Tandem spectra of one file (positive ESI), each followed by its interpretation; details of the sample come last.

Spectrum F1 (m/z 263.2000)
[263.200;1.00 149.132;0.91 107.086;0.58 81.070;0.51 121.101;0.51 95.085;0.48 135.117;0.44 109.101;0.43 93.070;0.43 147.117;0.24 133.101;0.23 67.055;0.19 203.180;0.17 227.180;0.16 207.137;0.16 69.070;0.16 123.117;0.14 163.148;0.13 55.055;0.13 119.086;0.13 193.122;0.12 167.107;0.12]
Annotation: Ion formula C17H27O2+; adduct and structure open. Retention time: 6.7 min.
Peak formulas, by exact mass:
- 263.200 = C17H27O2+ precursor
- 227.180 = C17H23+ (loss of 2 H2O)
- 207.137 = C13H19O2+ (loss of C4H8)
- 203.180 = C15H23+ (loss of C2H4O2)
- 193.122 = C12H17O2+ (loss of C5H10)
- 167.107 = C10H15O2+ (loss of C7H12)
- 163.148 = C12H19+
- 149.132 = C11H17+
- 147.117 = C11H15+
- 135.117 = C10H15+
- 133.101 = C10H13+
- 123.117 = C9H15+
- 121.101 = C9H13+
- 119.086 = C9H11+
- 109.101 = C8H13+
- 107.086 = C8H11+
- 95.085 = C7H11+
- 93.070 = C7H9+
- 81.070 = C6H9+
- 69.070 = C5H9+
- 67.055 = C5H7+
- 55.055 = C4H7+

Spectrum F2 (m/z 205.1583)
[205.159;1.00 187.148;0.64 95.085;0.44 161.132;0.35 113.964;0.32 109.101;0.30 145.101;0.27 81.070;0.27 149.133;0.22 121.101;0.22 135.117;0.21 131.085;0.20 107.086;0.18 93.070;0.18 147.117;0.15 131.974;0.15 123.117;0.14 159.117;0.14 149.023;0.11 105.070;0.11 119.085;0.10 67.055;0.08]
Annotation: Ion formula C14H21O+; adduct and structure open. Retention time: 6.7 min.
Peak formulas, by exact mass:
- 205.159 = C14H21O+ precursor
- 187.148 = C14H19+ (loss of H2O)
- 161.132 = C12H17+ (loss of C2H4O)
- 159.117 = C12H15+ (loss of C2H6O)
- 149.133 = C11H17+ (loss of C3H4O)
- 147.117 = C11H15+ (loss of C3H6O)
- 145.101 = C11H13+ (loss of C3H8O)
- 135.117 = C10H15+ (loss of C4H6O)
- 131.085 = C10H11+ (loss of C4H10O)
- 123.117 = C9H15+ (loss of C5H6O)
- 121.101 = C9H13+ (loss of C5H8O)
- 119.085 = C9H11+ (loss of C5H10O)
- 109.101 = C8H13+ (loss of C6H8O)
- 107.086 = C8H11+ (loss of C6H10O)
- 105.070 = C8H9+
- 95.085 = C7H11+
- 93.070 = C7H9+
- 81.070 = C6H9+
- 67.055 = C5H7+

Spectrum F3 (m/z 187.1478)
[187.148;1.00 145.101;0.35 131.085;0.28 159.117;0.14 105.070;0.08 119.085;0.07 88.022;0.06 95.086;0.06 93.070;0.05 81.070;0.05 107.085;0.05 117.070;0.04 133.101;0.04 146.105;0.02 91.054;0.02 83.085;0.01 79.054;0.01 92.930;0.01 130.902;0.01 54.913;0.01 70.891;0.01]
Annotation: Ion formula C14H19+; adduct and structure open. Retention time: 6.7 min.
Peak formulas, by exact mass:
- 187.148 = C14H19+ precursor
- 159.117 = C12H15+ (loss of C2H4)
- 145.101 = C11H13+ (loss of C3H6)
- 133.101 = C10H13+ (loss of C4H6)
- 131.085 = C10H11+ (loss of C4H8)
- 119.085 = C9H11+ (loss of C5H8)
- 117.070 = C9H9+ (loss of C5H10)
- 107.085 = C8H11+ (loss of C6H8)
- 105.070 = C8H9+ (loss of C6H10)
- 95.086 = C7H11+ (loss of C7H8)
- 93.070 = C7H9+ (loss of C7H10)
- 91.054 = C7H7+ (loss of C7H12)
- 81.070 = C6H9+

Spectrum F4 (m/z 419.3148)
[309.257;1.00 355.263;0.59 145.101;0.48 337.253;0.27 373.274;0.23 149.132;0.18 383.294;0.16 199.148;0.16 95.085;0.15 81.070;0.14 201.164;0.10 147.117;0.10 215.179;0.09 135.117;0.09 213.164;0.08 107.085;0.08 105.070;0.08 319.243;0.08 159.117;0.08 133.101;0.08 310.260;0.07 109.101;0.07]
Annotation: Ion formula C26H43O4+; adduct and structure open. Likely class: Steroids and steroid derivatives. Retention time: 6.7 min.
Peak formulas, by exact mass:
- 383.294 = C26H39O2+ (loss of 2 H2O)
- 373.274 = C24H37O3+ (loss of C2H6O)
- 355.263 = C24H35O2+ (loss of C2H8O2)
- 337.253 = C24H33O+ (loss of C2H10O3)
- 319.243 = C24H31+
- 309.257 = C23H33+
- 215.179 = C16H23+
- 213.164 = C16H21+
- 201.164 = C15H21+
- 199.148 = C15H19+
- 159.117 = C12H15+
- 149.132 = C11H17+
- 147.117 = C11H15+
- 145.101 = C11H13+
- 135.117 = C10H15+
- 133.101 = C10H13+
- 109.101 = C8H13+
- 107.085 = C8H11+
- 105.070 = C8H9+
- 95.085 = C7H11+
- 81.070 = C6H9+

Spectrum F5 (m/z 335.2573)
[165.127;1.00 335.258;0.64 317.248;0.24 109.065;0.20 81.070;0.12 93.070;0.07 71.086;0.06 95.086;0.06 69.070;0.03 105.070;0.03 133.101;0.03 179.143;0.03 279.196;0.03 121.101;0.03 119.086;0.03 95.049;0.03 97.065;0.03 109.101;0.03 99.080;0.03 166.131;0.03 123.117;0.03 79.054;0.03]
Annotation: Ion formula C21H35O3+; adduct and structure open. Retention time: 6.8 min.
Peak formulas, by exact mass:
- 335.258 = C21H35O3+ precursor
- 317.248 = C21H33O2+ (loss of H2O)
- 165.127 = C11H17O+
- 109.065 = C7H9O+
- 95.086 = C7H11+
- 93.070 = C7H9+
- 81.070 = C6H9+
- 71.086 = C5H11+

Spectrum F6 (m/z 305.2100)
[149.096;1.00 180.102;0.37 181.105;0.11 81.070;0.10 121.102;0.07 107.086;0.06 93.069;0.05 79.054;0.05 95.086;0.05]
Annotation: C19H29O3+; most likely C19H28O3 as [M+H]+. No structure assigned. Retention time: 6.8 min.
Peak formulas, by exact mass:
- 149.096 = C10H13O+
- 121.102 = C9H13+
- 107.086 = C8H11+
- 95.086 = C7H11+
- 93.069 = C7H9+
- 81.070 = C6H9+
- 79.054 = C6H7+
Ranked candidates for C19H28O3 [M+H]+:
- Cc1cc(C)c2c(c1C)OC(C)(CCCC(C)C(=O)O)CC2 (in silico): 0.15
- none of these: 0.85

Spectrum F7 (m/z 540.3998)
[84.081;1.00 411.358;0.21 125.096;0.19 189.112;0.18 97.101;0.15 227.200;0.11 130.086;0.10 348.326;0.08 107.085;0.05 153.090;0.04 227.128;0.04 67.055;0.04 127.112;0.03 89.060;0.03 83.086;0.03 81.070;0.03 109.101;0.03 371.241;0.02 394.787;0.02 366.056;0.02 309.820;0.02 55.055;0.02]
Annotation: C29H54N3O6+; most likely C29H53N3O6 as [M+H]+. No structure assigned. Likely class: Carboxylic acids and derivatives. Retention time: 6.8 min.
Peak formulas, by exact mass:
- 411.358 = C24H47N2O3+
- 348.326 = C23H42NO+
- 227.200 = C14H27O2+
- 227.128 = C12H19O4+
- 189.112 = C9H17O4+
- 153.090 = C9H13O2+
- 130.086 = C6H12NO2+
- 125.096 = C8H13O+
- 107.085 = C8H11+
- 97.101 = C7H13+
- 84.081 = C5H10N+
Ranked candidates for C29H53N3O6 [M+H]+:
- CCCCCCCCC=CCCCCCCCC(=O)NCCCCC(NC(=O)CCC(N)C(=O)O)C(=O)O (in silico): 0.07
- CCCCCCCCC=CCCCCCCCC(=O)NC(CCC(=O)NCCCCC(N)C(=O)O)C(=O)O (in silico): 0.04
- none of these: 0.89

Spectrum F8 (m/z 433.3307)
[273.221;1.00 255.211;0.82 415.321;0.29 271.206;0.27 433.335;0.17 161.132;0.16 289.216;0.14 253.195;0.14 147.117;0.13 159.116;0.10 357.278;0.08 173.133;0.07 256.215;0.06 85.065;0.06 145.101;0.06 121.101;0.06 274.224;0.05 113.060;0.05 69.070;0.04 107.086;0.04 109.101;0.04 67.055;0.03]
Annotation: C27H45O4+; most likely C27H44O4 as [M+H]+. No structure assigned. Retention time: 6.8 min.
Peak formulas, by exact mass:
- 433.335 = C27H45O4+ precursor
- 415.321 = C27H43O3+ (loss of H2O)
- 357.278 = C24H37O2+ (loss of C3H8O2)
- 289.216 = C19H29O2+
- 273.221 = C19H29O+
- 271.206 = C19H27O+
- 255.211 = C19H27+
- 173.133 = C13H17+
- 161.132 = C12H17+
- 159.116 = C12H15+
- 147.117 = C11H15+
- 145.101 = C11H13+
- 121.101 = C9H13+
- 113.060 = C6H9O2+
- 109.101 = C8H13+
- 107.086 = C8H11+
- 85.065 = C5H9O+
- 69.070 = C5H9+

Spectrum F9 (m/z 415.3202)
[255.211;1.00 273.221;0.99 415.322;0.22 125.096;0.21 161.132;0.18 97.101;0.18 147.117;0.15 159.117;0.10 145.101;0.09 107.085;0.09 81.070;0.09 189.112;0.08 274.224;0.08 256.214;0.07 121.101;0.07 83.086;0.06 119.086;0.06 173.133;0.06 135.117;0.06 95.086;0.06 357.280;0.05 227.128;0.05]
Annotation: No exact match. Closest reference: Tigogenin, CC1CCC2(OC1)OC1CC3C4CCC5CC(O)CCC5(C)C4CCC3(C)C1C2C ([M+H]+ 417.3363), shifted by -2.0157 (-H2). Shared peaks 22, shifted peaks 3. That gives C27H42O3 ([M+H]+). Probably two fewer hydrogens (one more ring or double bond); the site is not known. The scaffold is a hypothesis. May be an in-source fragment of F8. Retention time: 6.8 min.
Peak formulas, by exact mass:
- 415.322 = C27H43O3+ precursor
- 273.221 = C19H29O+
- 255.211 = C19H27+
- 173.133 = C13H17+
- 161.132 = C12H17+
- 159.117 = C12H15+
- 147.117 = C11H15+
- 145.101 = C11H13+
- 135.117 = C10H15+
- 125.096 = C8H13O+
- 121.101 = C9H13+
- 119.086 = C9H11+
- 107.085 = C8H11+
- 95.086 = C7H11+
- 83.086 = C6H11+
- 81.070 = C6H9+

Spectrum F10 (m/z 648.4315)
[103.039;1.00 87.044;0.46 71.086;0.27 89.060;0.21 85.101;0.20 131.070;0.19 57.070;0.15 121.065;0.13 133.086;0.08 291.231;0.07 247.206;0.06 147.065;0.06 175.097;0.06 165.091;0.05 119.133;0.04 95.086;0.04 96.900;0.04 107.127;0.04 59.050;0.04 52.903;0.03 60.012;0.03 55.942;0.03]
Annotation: C33H62NO11+; most likely C33H58O11 as [M+NH4]+. No structure assigned. Likely class: Phenol ethers. Retention time: 6.9 min.
Peak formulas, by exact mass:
- 291.231 = C19H31O2+
- 247.206 = C17H27O+
- 175.097 = C8H15O4+
- 165.091 = C10H13O2+
- 147.065 = C6H11O4+
- 133.086 = C6H13O3+
- 131.070 = C6H11O3+
- 121.065 = C8H9O+
- 103.039 = C4H7O3+
- 95.086 = C7H11+
- 89.060 = C4H9O2+
- 87.044 = C4H7O2+
- 85.101 = C6H13+
- 71.086 = C5H11+
- 57.070 = C4H9+
Ranked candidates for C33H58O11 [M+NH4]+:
- CCCCCCCCCc1ccc(OCCOCCOCCOCCOCCOCCOCCOCCOCC(=O)O)cc1 (in silico): 0.11
- CCC(C)CCC(CC)c1ccc(OCCOCCOCCOCCOCCOCCOCCOCCOCC(=O)O)cc1: 0.05
- none of these: 0.84

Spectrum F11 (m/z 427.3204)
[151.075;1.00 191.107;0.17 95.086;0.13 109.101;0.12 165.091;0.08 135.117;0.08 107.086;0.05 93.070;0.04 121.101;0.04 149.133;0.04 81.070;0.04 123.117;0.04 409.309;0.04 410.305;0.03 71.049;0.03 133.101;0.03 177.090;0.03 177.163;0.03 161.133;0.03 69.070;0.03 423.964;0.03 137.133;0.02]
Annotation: Ion formula C28H43O3+; adduct and structure open. Likely class: Prenol lipids. Retention time: 6.9 min.
Peak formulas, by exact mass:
- 191.107 = C12H15O2+
- 165.091 = C10H13O2+
- 151.075 = C9H11O2+
- 149.133 = C11H17+
- 135.117 = C10H15+
- 121.101 = C9H13+
- 109.101 = C8H13+
- 107.086 = C8H11+
- 95.086 = C7H11+
- 93.070 = C7H9+
Ranked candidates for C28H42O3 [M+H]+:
- 13'-Hydroxy-gamma-tocotrienol, CC(=CCCC(C)=CCCC(C)=CCCC1(C)CCc2cc(O)c(C)c(C)c2O1)CO: 0.13
- CC(=CCCC1(C)CCc2cc(O)c(C)c(C)c2O1)CCC=C(C)CCC(=O)C(C)C (in silico): 0.03
- none of these: 0.84

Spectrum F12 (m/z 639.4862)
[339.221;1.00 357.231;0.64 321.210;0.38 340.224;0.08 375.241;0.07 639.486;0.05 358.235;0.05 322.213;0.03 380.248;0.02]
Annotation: Not annotated. Retention time: 7.0 min.

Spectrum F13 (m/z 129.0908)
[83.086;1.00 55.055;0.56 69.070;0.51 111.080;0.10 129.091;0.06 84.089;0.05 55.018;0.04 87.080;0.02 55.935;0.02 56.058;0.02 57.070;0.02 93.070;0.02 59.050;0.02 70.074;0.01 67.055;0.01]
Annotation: C7H13O2+; most likely C7H12O2 as [M+H]+. No structure assigned. Retention time: 7.0 min.
Peak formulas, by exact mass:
- 129.091 = C7H13O2+ precursor
- 111.080 = C7H11O+ (loss of H2O)
- 83.086 = C6H11+ (loss of CH2O2)
- 69.070 = C5H9+ (loss of C2H4O2)
- 55.055 = C4H7+ (loss of C3H6O2)
Ranked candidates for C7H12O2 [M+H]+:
- CCC1CCCC(=O)O1: 0.04
- 4-butan-2-yloxetan-2-one, CCC(C)C1CC(=O)O1: 0.04
- CC1CCC(=O)OC1C: 0.04
- none of these: 0.88

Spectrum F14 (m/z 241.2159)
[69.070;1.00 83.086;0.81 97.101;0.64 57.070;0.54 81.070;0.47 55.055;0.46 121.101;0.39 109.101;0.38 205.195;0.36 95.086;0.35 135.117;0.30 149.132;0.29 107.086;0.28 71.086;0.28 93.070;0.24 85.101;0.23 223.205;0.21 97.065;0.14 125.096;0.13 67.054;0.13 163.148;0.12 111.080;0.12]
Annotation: Level 3: related to the [M+H-H2O]+ ion of 16-hydroxypalmitic acid, O=C(O)CCCCCCCCCCCCCCCO, with -CH2 (-14.0157 Da). (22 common, 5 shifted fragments) That gives C15H29O2+. Retention time: 7.0 min.
Peak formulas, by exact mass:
- 223.205 = C15H27O+ (loss of H2O)
- 205.195 = C15H25+ (loss of 2 H2O)
- 163.148 = C12H19+ (loss of C3H10O2)
- 125.096 = C8H13O+
- 121.101 = C9H13+
- 111.080 = C7H11O+
- 109.101 = C8H13+
- 107.086 = C8H11+
- 97.101 = C7H13+
- 97.065 = C6H9O+
- 95.086 = C7H11+
- 93.070 = C7H9+
- 85.101 = C6H13+
- 83.086 = C6H11+
- 81.070 = C6H9+
- 71.086 = C5H11+
- 69.070 = C5H9+
- 67.054 = C5H7+
- 57.070 = C4H9+
- 55.055 = C4H7+

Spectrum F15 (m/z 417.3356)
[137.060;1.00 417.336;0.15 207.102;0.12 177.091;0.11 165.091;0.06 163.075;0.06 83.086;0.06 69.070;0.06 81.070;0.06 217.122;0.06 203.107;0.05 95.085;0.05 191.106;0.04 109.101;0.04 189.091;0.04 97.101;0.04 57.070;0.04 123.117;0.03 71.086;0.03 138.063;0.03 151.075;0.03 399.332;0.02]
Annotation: Ion formula C27H45O3+; adduct and structure open. Retention time: 7.0 min.
Peak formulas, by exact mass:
- 417.336 = C27H45O3+ precursor
- 217.122 = C14H17O2+
- 207.102 = C12H15O3+
- 203.107 = C13H15O2+
- 191.106 = C12H15O2+
- 189.091 = C12H13O2+
- 177.091 = C11H13O2+
- 165.091 = C10H13O2+
- 163.075 = C10H11O2+
- 137.060 = C8H9O2+
- 109.101 = C8H13+
- 95.085 = C7H11+
- 83.086 = C6H11+
- 81.070 = C6H9+
- 69.070 = C5H9+

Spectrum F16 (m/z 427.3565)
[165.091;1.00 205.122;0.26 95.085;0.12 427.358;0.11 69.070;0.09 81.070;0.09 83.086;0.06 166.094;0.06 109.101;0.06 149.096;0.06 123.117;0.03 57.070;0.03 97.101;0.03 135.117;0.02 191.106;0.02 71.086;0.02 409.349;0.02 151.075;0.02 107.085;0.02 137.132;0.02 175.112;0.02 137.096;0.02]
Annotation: Ion formula C29H47O2+; adduct and structure open. Likely class: Prenol lipids. Retention time: 7.0 min.
Peak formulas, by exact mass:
- 427.358 = C29H47O2+ precursor
- 205.122 = C13H17O2+
- 165.091 = C10H13O2+
- 149.096 = C10H13O+
- 109.101 = C8H13+
- 95.085 = C7H11+
- 83.086 = C6H11+
- 81.070 = C6H9+
- 69.070 = C5H9+

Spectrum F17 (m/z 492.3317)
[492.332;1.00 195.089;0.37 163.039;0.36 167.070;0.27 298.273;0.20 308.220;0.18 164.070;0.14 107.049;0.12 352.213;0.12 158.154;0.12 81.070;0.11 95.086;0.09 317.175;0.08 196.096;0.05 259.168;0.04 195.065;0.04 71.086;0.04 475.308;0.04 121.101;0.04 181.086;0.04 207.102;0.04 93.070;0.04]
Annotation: Ion formula C28H46NO6+; adduct and structure open. Retention time: 7.1 min.
Peak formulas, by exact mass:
- 492.332 = C28H46NO6+ precursor
- 352.213 = C19H30NO5+
- 317.175 = C19H25O4+
- 298.273 = C18H36NO2+
- 207.102 = C12H15O3+
- 196.096 = C10H14NO3+
- 195.089 = C10H13NO3+•
- 195.065 = C10H11O4+
- 181.086 = C10H13O3+
- 167.070 = C9H11O3+
- 164.070 = C9H10NO2+
- 163.039 = C9H7O3+
- 158.154 = C9H20NO+
- 121.101 = C9H13+
- 107.049 = C7H7O+
- 95.086 = C7H11+
- 93.070 = C7H9+
- 81.070 = C6H9+
- 71.086 = C5H11+

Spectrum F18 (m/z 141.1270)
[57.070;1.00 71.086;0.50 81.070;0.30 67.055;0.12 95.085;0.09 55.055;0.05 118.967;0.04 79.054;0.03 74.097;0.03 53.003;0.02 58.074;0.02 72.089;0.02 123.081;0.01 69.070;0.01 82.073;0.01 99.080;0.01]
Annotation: Ion formula C9H17O+; adduct and structure open. Retention time: 7.1 min.
Peak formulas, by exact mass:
- 95.085 = C7H11+ (loss of C2H6O)
- 81.070 = C6H9+ (loss of C3H8O)
- 71.086 = C5H11+ (loss of C4H6O)
- 67.055 = C5H7+ (loss of C4H10O)
- 57.070 = C4H9+ (loss of C5H8O)
- 55.055 = C4H7+ (loss of C5H10O)

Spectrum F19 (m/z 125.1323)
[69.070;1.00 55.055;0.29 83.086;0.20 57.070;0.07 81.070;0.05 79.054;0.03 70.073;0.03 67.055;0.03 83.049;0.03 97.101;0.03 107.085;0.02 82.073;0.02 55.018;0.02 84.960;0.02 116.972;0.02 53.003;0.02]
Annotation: Ion formula C9H17+; adduct and structure open. Retention time: 7.2 min.
Peak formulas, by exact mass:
- 83.086 = C6H11+ (loss of C3H6)
- 81.070 = C6H9+ (loss of C3H8)
- 69.070 = C5H9+ (loss of C4H8)
- 57.070 = C4H9+ (loss of C5H8)
- 55.055 = C4H7+ (loss of C5H10)

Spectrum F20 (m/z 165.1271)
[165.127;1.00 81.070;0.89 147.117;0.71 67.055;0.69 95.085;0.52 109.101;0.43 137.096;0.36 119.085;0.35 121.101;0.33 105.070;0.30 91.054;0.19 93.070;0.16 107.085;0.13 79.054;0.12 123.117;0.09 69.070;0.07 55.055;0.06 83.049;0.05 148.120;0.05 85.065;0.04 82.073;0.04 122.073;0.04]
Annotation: Ion formula C11H17O+; adduct and structure open. Likely class: Organooxygen compounds. Retention time: 7.2 min.
Peak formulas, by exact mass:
- 165.127 = C11H17O+ precursor
- 147.117 = C11H15+ (loss of H2O)
- 137.096 = C9H13O+ (loss of C2H4)
- 123.117 = C9H15+ (loss of C2H2O)
- 121.101 = C9H13+ (loss of C2H4O)
- 119.085 = C9H11+ (loss of C2H6O)
- 109.101 = C8H13+ (loss of C3H4O)
- 107.085 = C8H11+ (loss of C3H6O)
- 105.070 = C8H9+ (loss of C3H8O)
- 95.085 = C7H11+ (loss of C4H6O)
- 93.070 = C7H9+ (loss of C4H8O)
- 91.054 = C7H7+ (loss of C4H10O)
- 85.065 = C5H9O+ (loss of C6H8)
- 83.049 = C5H7O+ (loss of C6H10)
- 81.070 = C6H9+ (loss of C5H8O)
- 79.054 = C6H7+ (loss of C5H10O)
- 69.070 = C5H9+ (loss of C6H8O)
- 67.055 = C5H7+ (loss of C6H10O)
- 55.055 = C4H7+

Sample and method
Organism: Homo sapiens
Mass spectrometer: Q Exactive
Study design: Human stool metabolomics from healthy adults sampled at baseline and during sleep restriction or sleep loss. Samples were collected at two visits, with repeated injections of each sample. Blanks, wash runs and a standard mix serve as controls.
Time: visit 1
Material: stool
Treatment: sleep restriction/sleep loss
Extract: ethanol-water (9:1)
Method: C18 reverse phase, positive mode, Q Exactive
Title: ONR Primary - Stool
